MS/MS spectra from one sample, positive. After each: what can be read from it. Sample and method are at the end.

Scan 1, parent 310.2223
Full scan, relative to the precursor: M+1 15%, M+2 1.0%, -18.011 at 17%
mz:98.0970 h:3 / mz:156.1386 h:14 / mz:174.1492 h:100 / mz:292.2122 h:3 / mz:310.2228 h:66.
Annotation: Likely formula C14H31NO6 ([M+H]+, ion C14H32NO6+). Estimated probability 0.91. Elutes at 44 s. CE 27.5.
Fragment ions: m/z 310.2228 C14H32NO6+ precursor; m/z 174.1492 C9H20NO2+; m/z 156.1386 C9H18NO+

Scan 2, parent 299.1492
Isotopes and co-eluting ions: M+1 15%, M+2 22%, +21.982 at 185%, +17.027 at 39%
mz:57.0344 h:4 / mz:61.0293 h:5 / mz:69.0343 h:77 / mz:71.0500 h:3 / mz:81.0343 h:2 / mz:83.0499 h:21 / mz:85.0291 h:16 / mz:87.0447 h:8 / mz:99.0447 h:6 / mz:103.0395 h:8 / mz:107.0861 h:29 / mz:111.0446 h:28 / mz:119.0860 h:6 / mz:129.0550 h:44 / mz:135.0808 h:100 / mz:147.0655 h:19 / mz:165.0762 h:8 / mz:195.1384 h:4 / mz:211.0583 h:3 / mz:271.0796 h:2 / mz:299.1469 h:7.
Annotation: Likely formula C15H22O6 ([M+H]+, ion C15H23O6+). Estimated probability 0.98. Elutes at 52 s. CE 27.5.
Possible structures for C15H22O6 [M+H]+ (probability): Cc1ccc(C2OCC(O)C(C(O)C(O)CO)O2)cc1C (14%); Cc1ccc(C2OC(CO)C(O)C(C(O)CO)O2)cc1C (11%); Cc1ccc(C2OCC(O)C(C(O)C(O)CO)O2)c(C)c1 (5%); something else (70%)
Fragment ions: m/z 299.1469 C15H23O6+ precursor; m/z 165.0762 C6H13O5+; m/z 147.0655 C6H11O4+; m/z 135.0808 C9H11O+; m/z 129.0550 C6H9O3+; m/z 119.0860 C9H11+; m/z 111.0446 C6H7O2+; m/z 107.0861 C8H11+; m/z 103.0395 C4H7O3+; m/z 99.0447 C5H7O2+; m/z 87.0447 C4H7O2+; m/z 85.0291 C4H5O2+; m/z 83.0499 C5H7O+; m/z 69.0343 C4H5O+; m/z 61.0293 C2H5O2+

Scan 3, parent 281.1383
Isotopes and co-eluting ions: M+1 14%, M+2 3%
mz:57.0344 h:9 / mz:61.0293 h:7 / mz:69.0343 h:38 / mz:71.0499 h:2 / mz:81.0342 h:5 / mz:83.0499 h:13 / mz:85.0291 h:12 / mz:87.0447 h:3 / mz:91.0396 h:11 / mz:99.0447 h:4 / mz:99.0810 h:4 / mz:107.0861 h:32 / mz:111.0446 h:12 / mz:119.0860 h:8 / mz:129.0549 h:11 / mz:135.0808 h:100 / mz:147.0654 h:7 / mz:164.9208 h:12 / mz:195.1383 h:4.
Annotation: Composition C15H21O5+; not identified further. Estimated probability 1.00. Elutes at 68 s. CE 27.5.
Possible structures for C15H22O6 [M+H-H2O]+ (probability): Cc1ccc(C2OC(CO)C(O)C(C(O)CO)O2)cc1C (27%); Cc1ccc(C2OCC(O)C(C(O)C(O)CO)O2)cc1C (9%); Cc1ccc(C2OCC(O)C(C(O)C(O)CO)O2)c(C)c1 (7%); something else (57%)
Fragment ions: m/z 147.0654 C6H11O4+; m/z 135.0808 C9H11O+; m/z 129.0549 C6H9O3+; m/z 119.0860 C9H11+; m/z 111.0446 C6H7O2+; m/z 107.0861 C8H11+; m/z 91.0396 C3H7O3+; m/z 85.0291 C4H5O2+; m/z 83.0499 C5H7O+; m/z 81.0342 C5H5O+; m/z 69.0343 C4H5O+; m/z 61.0293 C2H5O2+; m/z 57.0344 C3H5O+

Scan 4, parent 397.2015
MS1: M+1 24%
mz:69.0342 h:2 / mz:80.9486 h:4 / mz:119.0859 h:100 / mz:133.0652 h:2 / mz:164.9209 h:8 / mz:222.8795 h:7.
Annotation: Composition C24H29O5+; not identified further. Estimated probability 0.96. Elutes at 69 s. CE 27.5.
Possible structures for C24H30O6 [M+H-H2O]+ (probability): Dimethyldibenzylidene sorbitol, Cc1ccc(C2OC3COC(c4ccc(C)c(C)c4)OC3C(C(O)CO)O2)cc1C (21%); Cc1ccc(C)c(C2OC3COC(c4cc(C)ccc4C)OC3C(C(O)CO)O2)c1 (7%); something else (72%)
Fragment ions: m/z 119.0859 C9H11+

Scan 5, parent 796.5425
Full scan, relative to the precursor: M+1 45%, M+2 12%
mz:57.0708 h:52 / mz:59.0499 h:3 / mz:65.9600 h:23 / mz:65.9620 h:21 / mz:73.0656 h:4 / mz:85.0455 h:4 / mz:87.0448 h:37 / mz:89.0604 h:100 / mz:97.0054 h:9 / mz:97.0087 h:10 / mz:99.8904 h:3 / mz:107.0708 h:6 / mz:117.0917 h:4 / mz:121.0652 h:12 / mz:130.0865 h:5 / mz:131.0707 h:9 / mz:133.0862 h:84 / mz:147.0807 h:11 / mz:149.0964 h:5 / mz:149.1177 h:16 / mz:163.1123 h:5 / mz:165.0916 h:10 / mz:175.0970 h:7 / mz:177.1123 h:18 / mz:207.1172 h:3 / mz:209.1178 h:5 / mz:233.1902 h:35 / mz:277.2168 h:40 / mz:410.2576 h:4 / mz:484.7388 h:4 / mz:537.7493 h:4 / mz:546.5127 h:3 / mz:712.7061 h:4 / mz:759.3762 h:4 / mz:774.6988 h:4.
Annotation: Likely formula C40H74O14 ([M+NH4]+, ion C40H78NO14+). Estimated probability 0.95. Elutes at 96 s. CE 27.5.
Possible structures for C40H74O14 [M+NH4]+ (probability): Triton X-100.13, CC(C)(C)CC(C)(C)c1ccc(OCCOCCOCCOCCOCCOCCOCCOCCOCCOCCOCCOCCOCCO)cc1 (48%); CCCCCCCCc1ccc(OCCOCCOCCOCCOCCOCCOCCOCCOCCOCCOCCOCCOCCO)cc1 (15%); something else (37%)
Fragment ions: m/z 277.2168 C18H29O2+; m/z 233.1902 C16H25O+; m/z 209.1178 C12H17O3+; m/z 177.1123 C8H17O4+; m/z 175.0970 C8H15O4+; m/z 165.0916 C10H13O2+; m/z 163.1123 C11H15O+; m/z 149.1177 C7H17O3+; m/z 149.0964 C10H13O+; m/z 147.0807 C10H11O+; m/z 133.0862 C6H13O3+; m/z 131.0707 C6H11O3+; m/z 121.0652 C8H9O+; m/z 107.0708 C4H11O3+; m/z 89.0604 C4H9O2+; m/z 87.0448 C4H7O2+; m/z 73.0656 C4H9O+; m/z 57.0708 C4H9+

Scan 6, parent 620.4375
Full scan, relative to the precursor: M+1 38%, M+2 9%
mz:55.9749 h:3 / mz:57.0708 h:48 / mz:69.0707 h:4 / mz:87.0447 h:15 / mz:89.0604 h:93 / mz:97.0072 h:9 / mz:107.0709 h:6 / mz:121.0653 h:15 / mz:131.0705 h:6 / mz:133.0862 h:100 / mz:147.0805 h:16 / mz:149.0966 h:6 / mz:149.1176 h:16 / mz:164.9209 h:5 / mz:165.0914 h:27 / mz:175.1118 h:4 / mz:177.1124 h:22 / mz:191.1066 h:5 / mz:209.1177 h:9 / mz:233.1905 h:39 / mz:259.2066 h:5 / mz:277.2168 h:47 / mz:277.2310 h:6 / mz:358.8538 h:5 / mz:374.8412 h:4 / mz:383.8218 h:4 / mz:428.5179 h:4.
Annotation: Likely formula C32H58O10 ([M+NH4]+, ion C32H62NO10+). Estimated probability 0.96. Elutes at 103 s. CE 27.5.
Possible structures for C32H58O10 [M+NH4]+ (probability): Igepal CA, CC(C)(C)CC(C)(C)c1ccc(OCCOCCOCCOCCOCCOCCOCCOCCOCCO)cc1 (48%); CCCCCCCCc1ccc(OCCOCCOCCOCCOCCOCCOCCOCCOCCO)cc1 (10%); something else (42%)
Fragment ions: m/z 277.2168 C18H29O2+; m/z 259.2066 C18H27O+; m/z 233.1905 C16H25O+; m/z 209.1177 C12H17O3+; m/z 191.1066 C12H15O2+; m/z 177.1124 C8H17O4+; m/z 175.1118 C12H15O+; m/z 165.0914 C10H13O2+; m/z 149.1176 C7H17O3+; m/z 149.0966 C10H13O+; m/z 147.0805 C10H11O+; m/z 133.0862 C6H13O3+; m/z 131.0705 C6H11O3+; m/z 121.0653 C8H9O+; m/z 107.0709 C4H11O3+; m/z 89.0604 C4H9O2+; m/z 87.0447 C4H7O2+; m/z 69.0707 C5H9+; m/z 57.0708 C4H9+

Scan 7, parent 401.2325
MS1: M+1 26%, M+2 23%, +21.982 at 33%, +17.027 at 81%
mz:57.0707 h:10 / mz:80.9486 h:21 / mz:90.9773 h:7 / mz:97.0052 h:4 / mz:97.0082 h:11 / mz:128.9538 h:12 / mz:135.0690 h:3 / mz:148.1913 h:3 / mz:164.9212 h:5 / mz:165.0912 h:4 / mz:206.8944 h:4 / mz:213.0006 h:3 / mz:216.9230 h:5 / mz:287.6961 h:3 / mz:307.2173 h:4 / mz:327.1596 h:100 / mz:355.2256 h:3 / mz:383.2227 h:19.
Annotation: Likely formula C24H32O5 ([M+H]+, ion C24H33O5+). Estimated probability 0.93. Elutes at 134 s. CE 27.5.
Fragment ions: m/z 383.2227 C24H31O4+ (loss of H2O); m/z 327.1596 C20H23O4+ (loss of C4H10O); m/z 57.0707 C4H9+

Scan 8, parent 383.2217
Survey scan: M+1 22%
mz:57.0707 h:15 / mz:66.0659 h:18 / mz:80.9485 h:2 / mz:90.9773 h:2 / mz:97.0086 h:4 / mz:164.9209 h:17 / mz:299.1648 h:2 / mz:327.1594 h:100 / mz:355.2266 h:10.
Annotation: Composition C24H31O4+; not identified further. Another ion of the same compound would help confirm this. Estimated probability 0.91. Elutes at 134 s. CE 27.5.
Fragment ions: m/z 327.1594 C20H23O4+ (loss of C4H8); m/z 57.0707 C4H9+

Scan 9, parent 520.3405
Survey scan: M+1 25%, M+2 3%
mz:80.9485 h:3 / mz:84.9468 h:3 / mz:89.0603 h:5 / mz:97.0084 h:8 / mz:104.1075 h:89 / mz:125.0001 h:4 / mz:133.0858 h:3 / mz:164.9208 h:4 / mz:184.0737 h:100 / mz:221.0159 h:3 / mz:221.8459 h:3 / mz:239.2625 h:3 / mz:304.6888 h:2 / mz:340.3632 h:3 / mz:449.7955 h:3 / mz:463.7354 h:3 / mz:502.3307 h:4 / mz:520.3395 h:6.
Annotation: Lipid: LPC 18:2 (C26H50NO7P, [M+H]+). Elutes at 152 s. CE 27.5.
Fragment ions: m/z 520.3395 C26H51NO7P+ precursor; m/z 502.3307 C26H49NO6P+ (loss of H2O); m/z 184.0737 C5H15NO4P+; m/z 104.1075 C5H14NO+

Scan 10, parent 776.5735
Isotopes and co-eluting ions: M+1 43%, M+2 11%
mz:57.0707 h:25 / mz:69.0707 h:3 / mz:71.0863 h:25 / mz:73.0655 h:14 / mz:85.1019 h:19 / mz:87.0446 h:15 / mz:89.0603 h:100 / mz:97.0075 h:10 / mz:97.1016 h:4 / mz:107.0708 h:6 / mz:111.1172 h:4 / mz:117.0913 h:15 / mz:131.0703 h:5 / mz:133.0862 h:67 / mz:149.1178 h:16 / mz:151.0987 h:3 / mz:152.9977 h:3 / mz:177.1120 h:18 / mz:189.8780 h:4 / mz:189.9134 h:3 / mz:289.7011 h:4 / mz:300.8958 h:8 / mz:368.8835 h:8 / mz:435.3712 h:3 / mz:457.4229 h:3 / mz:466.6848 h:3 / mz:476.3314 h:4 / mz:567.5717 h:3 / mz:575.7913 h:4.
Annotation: Likely formula C38H78O14 ([M+NH4]+, ion C38H82NO14+). Estimated probability 0.90. Elutes at 157 s. CE 27.5.
Possible structures for C38H78O14 [M+NH4]+ (probability): CCCCCCCCCCCCOCCOCCOCCOCCOCCOCCOCCOCCOCCOCCOCCOCCOCCO (47%); something else (53%)
Fragment ions: m/z 177.1120 C8H17O4+; m/z 149.1178 C7H17O3+; m/z 133.0862 C6H13O3+; m/z 131.0703 C6H11O3+; m/z 117.0913 C6H13O2+; m/z 111.1172 C8H15+; m/z 107.0708 C4H11O3+; m/z 97.1016 C7H13+; m/z 89.0603 C4H9O2+; m/z 87.0446 C4H7O2+; m/z 85.1019 C6H13+; m/z 73.0655 C4H9O+; m/z 71.0863 C5H11+; m/z 57.0707 C4H9+

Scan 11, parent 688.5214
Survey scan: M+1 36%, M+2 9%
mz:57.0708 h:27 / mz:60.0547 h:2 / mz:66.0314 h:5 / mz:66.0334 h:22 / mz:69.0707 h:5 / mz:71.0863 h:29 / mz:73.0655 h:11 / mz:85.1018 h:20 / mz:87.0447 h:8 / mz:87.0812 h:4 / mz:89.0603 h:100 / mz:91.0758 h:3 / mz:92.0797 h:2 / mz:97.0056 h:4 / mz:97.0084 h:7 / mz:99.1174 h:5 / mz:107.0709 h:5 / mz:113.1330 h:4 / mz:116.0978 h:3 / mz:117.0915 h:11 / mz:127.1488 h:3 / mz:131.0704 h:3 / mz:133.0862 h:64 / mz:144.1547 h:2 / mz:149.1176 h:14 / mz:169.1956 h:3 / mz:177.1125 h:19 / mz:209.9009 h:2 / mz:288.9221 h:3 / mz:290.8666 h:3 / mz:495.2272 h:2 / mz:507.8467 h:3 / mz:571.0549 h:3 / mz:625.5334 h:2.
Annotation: Composition C34H74NO12+; not identified further. Estimated probability 0.99. Elutes at 162 s. CE 27.5.
Fragment ions: m/z 177.1125 C8H17O4+; m/z 149.1176 C7H17O3+; m/z 133.0862 C6H13O3+; m/z 117.0915 C6H13O2+; m/z 113.1330 C8H17+; m/z 107.0709 C4H11O3+; m/z 99.1174 C7H15+; m/z 89.0603 C4H9O2+; m/z 87.0447 C4H7O2+; m/z 85.1018 C6H13+; m/z 73.0655 C4H9O+; m/z 71.0863 C5H11+; m/z 69.0707 C5H9+; m/z 57.0708 C4H9+

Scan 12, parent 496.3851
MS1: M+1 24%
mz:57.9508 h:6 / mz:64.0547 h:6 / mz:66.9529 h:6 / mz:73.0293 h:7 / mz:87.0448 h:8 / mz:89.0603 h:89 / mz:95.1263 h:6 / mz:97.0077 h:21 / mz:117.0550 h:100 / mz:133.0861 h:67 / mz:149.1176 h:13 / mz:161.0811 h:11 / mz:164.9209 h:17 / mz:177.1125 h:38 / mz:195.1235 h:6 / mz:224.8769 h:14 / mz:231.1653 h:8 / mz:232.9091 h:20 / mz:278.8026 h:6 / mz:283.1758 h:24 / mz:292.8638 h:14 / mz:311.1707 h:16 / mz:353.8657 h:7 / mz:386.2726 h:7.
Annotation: Likely formula C25H50O8 ([M+NH4]+, ion C25H54NO8+). Likely class: Carboxylic acids and derivatives. Estimated probability 0.91. Elutes at 164 s. CE 27.5.
Possible structures for C25H50O8 [M+NH4]+ (probability): CCCCCCCCCCCCOCCOCCOCCOCCOCCOCC(=O)OC (51%); something else (49%)
Fragment ions: m/z 311.1707 C13H27O8+; m/z 283.1758 C12H27O7+; m/z 195.1235 C8H19O5+; m/z 177.1125 C8H17O4+; m/z 161.0811 C7H13O4+; m/z 149.1176 C7H17O3+; m/z 133.0861 C6H13O3+; m/z 117.0550 C5H9O3+; m/z 89.0603 C4H9O2+; m/z 87.0448 C4H7O2+; m/z 73.0293 C3H5O2+

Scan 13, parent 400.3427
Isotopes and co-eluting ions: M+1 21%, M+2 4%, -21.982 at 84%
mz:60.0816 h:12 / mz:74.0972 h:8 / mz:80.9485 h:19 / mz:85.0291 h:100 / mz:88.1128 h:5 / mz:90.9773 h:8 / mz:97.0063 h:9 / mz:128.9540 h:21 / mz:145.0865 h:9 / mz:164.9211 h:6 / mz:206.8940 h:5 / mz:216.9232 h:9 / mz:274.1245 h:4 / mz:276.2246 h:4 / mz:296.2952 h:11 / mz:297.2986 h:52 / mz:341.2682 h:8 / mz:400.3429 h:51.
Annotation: CAR 16:0, C23H45NO4, [M+H]+; acylcarnitine by its class-specific fragments. The spectrum gives chain length, not branching or attachment site. Elutes at 182 s. CE 27.5.
Fragment ions: m/z 400.3429 C23H46NO4+ precursor; m/z 296.2952 C19H38NO+; m/z 145.0865 C7H13O3+; m/z 88.1128 C5H14N+; m/z 85.0291 C4H5O2+; m/z 74.0972 C4H12N+; m/z 60.0816 C3H10N+

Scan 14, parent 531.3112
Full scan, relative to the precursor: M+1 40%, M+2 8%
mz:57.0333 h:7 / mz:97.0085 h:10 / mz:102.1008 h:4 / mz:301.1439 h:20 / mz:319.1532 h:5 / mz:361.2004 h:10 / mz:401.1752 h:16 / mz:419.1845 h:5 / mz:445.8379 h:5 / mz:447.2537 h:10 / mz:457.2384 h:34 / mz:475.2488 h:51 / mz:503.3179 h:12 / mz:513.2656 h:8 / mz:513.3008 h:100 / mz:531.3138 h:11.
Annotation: The ion is best explained as C34H43O5+. Elutes at 393 s. CE 27.5.
Fragment ions: m/z 531.3138 C34H43O5+ precursor; m/z 513.3008 C34H41O4+ (loss of H2O); m/z 503.3179 C33H43O4+ (loss of CO); m/z 475.2488 C30H35O5+ (loss of C4H8); m/z 457.2384 C30H33O4+ (loss of C4H10O); m/z 447.2537 C29H35O4+ (loss of C5H8O); m/z 401.1752 C26H25O4+; m/z 301.1439 C18H21O4+; m/z 57.0333 C3H5O+

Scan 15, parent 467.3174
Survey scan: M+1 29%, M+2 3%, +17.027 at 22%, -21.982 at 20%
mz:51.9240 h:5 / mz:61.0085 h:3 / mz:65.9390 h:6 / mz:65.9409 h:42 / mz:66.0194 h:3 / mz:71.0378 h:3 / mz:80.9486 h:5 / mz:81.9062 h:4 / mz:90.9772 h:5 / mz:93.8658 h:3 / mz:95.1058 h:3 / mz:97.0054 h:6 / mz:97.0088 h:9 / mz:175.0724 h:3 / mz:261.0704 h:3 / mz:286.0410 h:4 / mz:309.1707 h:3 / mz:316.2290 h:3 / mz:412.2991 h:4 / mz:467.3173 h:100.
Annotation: No confident match or formula. Elutes at 499 s. CE 27.5.

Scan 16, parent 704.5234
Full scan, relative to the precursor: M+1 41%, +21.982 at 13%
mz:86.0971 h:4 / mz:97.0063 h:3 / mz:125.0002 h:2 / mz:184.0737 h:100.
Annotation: phosphatidylcholine; PC 30:1; C38H74NO8P; [M+H]+. Elutes at 518 s. CE 27.5.
Fragment ions: m/z 184.0737 C5H15NO4P+; m/z 86.0971 C5H12N+

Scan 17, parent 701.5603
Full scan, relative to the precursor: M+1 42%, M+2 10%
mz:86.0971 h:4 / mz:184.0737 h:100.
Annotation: Likely formula C39H77N2O6P ([M+H]+, ion C39H78N2O6P+). Estimated probability 1.00. Elutes at 520 s. CE 27.5.
Fragment ions: m/z 184.0737 C5H15NO4P+

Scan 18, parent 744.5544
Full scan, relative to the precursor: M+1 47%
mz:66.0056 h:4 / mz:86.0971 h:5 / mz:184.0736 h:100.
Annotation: Composition C41H79NO8P+; not identified further. Likely class: Glycerophospholipids. Estimated probability 1.00. Elutes at 571 s. CE 27.5.
Fragment ions: m/z 184.0736 C5H15NO4P+; m/z 86.0971 C5H12N+

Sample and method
Source: Homo sapiens
Mass spectrometer: Thermo Q Exactive Orbitrap
Extract: ACN phase
Strain: TERT-hWA
Method: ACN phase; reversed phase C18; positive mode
Time: day 0
Material: Adipocyte spheroids
Treatment: adipogenic differentiation cocktail
Data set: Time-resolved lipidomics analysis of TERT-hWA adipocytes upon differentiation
